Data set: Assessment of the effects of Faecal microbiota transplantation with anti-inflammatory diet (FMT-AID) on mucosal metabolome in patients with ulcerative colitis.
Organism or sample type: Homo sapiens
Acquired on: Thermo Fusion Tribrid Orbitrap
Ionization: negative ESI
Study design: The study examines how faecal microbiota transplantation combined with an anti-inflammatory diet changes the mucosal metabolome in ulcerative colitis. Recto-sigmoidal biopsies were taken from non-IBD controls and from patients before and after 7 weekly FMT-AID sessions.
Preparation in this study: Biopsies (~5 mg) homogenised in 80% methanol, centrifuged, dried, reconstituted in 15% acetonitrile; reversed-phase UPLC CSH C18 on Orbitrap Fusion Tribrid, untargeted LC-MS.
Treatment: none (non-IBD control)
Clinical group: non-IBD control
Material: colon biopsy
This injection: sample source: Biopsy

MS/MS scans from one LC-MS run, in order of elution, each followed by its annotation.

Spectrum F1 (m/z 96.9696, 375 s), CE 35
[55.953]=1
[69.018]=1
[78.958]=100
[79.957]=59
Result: Ion formula H2O4P-; adduct and structure open. May be an in-source fragment. Estimated probability 0.97.
Annotated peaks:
  78.958 O3P- loss of H2O

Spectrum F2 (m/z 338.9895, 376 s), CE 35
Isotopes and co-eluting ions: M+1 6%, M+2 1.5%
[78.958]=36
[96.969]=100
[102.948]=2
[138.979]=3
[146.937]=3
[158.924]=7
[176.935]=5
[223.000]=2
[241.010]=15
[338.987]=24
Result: C6H13O12P2-; most likely C6H14O12P2 as [M-H]-. No structure assigned. Likely class: Organooxygen compounds. Estimated probability 0.99.
Annotated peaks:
  78.958 O3P-
  96.969 H2O4P-
  241.010 C6H10O8P- loss of H3PO4
  338.987 C6H13O12P2- precursor
Chance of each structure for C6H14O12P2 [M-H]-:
  Fosfructose, O=P(O)(O)OCC1OC(O)(COP(=O)(O)O)C(O)C1O: 0.30
  1,6-di-O-phosphono-fructose, O=C(COP(=O)(O)O)C(O)C(O)C(O)COP(=O)(O)O: 0.14
  Fructose 2,6-bisphosphate, O=P(O)(O)OCC1OC(CO)(OP(=O)(O)O)C(O)C1O: 0.13
  none of these: 0.43

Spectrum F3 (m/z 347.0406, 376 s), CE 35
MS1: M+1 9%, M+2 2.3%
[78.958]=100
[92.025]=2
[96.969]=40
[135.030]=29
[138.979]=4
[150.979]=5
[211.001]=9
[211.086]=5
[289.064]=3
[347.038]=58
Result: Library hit: Inosine-5'-monophosphate; C10H13N4O8P; [M-H]-; O=c1[nH]cnc2c1ncn2C1OC(COP(=O)(O)O)C(O)C1O. Class: Purine nucleotides.
Annotated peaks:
  78.958 O3P- metaphosphate
  92.025 C4H2N3-
  96.969 H2O4P- dihydrogen phosphate
  135.030 C5H3N4O- (*n1cnc2c(=O)[nH]cnc21)
  138.979 C2H4O5P-
  150.979 C3H4O5P-
  347.038 C10H12N4O8P- precursor

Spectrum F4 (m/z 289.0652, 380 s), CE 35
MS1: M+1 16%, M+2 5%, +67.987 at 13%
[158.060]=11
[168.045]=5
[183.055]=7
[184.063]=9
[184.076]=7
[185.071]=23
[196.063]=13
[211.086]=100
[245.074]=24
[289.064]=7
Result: Ion formula C14H13N2O3S-; adduct and structure open. Estimated probability 0.99.
Annotated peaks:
  158.060 C10H8NO-
  168.045 C11H6NO-
  183.055 C11H7N2O-
  184.076 C12H10NO-
  185.071 C11H9N2O-
  196.063 C12H8N2O-•
  211.086 C13H11N2O- loss of CH2O2S
  245.074 C13H13N2OS- loss of CO2
  289.064 C14H13N2O3S- precursor

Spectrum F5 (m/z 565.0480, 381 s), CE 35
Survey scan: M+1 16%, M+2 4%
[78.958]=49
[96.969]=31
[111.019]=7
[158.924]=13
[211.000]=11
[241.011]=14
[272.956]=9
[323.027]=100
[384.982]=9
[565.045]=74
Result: [M-H]- of Uridine diphosphate glucose (C15H24N2O17P2); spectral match. O=c1nc(O)ccn1C1OC(COP(=O)(O)OP(=O)(O)OC2OC(CO)C(O)C(O)C2O)C(O)C1O No standard was run, so an isomer is possible. (Nucleosides, nucleotides, and analogues > Pyrimidine nucleotides).
Annotated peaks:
  78.958 O3P-
  96.969 H2O4P-
  111.019 C4H3N2O2-
  211.000 C5H8O7P-
  241.011 C6H10O8P-
  323.027 C9H12N2O9P-
  384.982 C9H11N2O11P2-
  565.045 C15H23N2O17P2- precursor

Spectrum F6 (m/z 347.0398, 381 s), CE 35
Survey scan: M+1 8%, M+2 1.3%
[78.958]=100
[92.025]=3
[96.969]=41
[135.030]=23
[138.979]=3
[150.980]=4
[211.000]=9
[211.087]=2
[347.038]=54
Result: Inosine-5'-monophosphate, C10H13N4O8P, [M-H]-, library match (level 2). SMILES O=c1[nH]cnc2c1ncn2C1OC(COP(=O)(O)O)C(O)C1O. (Nucleosides, nucleotides, and analogues / Purine nucleotides).
Annotated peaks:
  78.958 O3P- metaphosphate
  92.025 C4H2N3-
  96.969 H2O4P- dihydrogen phosphate
  135.030 C5H3N4O- (*n1cnc2c(=O)[nH]cnc21)
  138.979 C2H4O5P-
  211.000 C5H8O7P- (*C1OC(COP(=O)(O)O)C(O)C1O)
  347.038 C10H12N4O8P- precursor

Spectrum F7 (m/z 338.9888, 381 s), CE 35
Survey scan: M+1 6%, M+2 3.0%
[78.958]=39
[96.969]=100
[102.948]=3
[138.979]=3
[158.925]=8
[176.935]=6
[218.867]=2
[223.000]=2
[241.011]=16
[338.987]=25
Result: C6H13O12P2-; most likely C6H14O12P2 as [M-H]-. No structure assigned. Likely class: Organooxygen compounds. Estimated probability 0.99.
Annotated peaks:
  78.958 O3P-
  96.969 H2O4P-
  241.011 C6H10O8P- loss of H3PO4
  338.987 C6H13O12P2- precursor
Chance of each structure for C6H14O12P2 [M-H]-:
  Fosfructose, O=P(O)(O)OCC1OC(O)(COP(=O)(O)O)C(O)C1O: 0.30
  1,6-di-O-phosphono-fructose, O=C(COP(=O)(O)O)C(O)C(O)C(O)COP(=O)(O)O: 0.14
  Fructose 2,6-bisphosphate, O=P(O)(O)OCC1OC(CO)(OP(=O)(O)O)C(O)C1O: 0.13
  none of these: 0.43

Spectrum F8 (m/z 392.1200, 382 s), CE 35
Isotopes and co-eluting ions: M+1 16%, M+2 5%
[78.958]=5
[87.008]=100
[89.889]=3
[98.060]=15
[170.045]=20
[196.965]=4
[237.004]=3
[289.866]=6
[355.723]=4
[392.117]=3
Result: C15H22NO11-; most likely C15H23NO11 as [M-H]-. No structure assigned. Likely class: Organooxygen compounds. Estimated probability 0.91.
Annotated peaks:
  87.008 C3H3O3-
  98.060 C5H8NO-
  170.045 C7H8NO4-
  392.117 C15H22NO11- precursor
Chance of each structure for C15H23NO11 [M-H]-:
  CC(=O)NC1C(O)CC(O)(C(=O)O)OC1C(O)C(COC(C)=O)OC(C)=O: 0.18
  CC(=O)NC1C(O)CC(O)(C(=O)O)OC1C(OC(C)=O)C(O)COC(C)=O: 0.12
  CC(=O)NC(C(O)CC(=O)C(=O)O)C(O)C(OC(C)=O)C(O)COC(C)=O: 0.03
  none of these: 0.67
